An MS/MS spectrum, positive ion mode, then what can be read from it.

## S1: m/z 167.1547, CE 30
84.9597;16
102.9709;11
125.1077;115 <C7H13N2+ (C3H6 lost)>
139.1235;14 <C8H15N2+ (C2H4 lost)>
167.1548;999 <C10H19N2+ precursor>
Call: The ion is C10H19N2+. RT = 13.6 min

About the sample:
Species: Homo sapiens
MS platform: Thermo Q Exactive Plus Orbitrap
Material: jejunum lumen supernatant
Method: HILIC, positive mode
Time: time point 11
This injection: factor: Time point 11
Data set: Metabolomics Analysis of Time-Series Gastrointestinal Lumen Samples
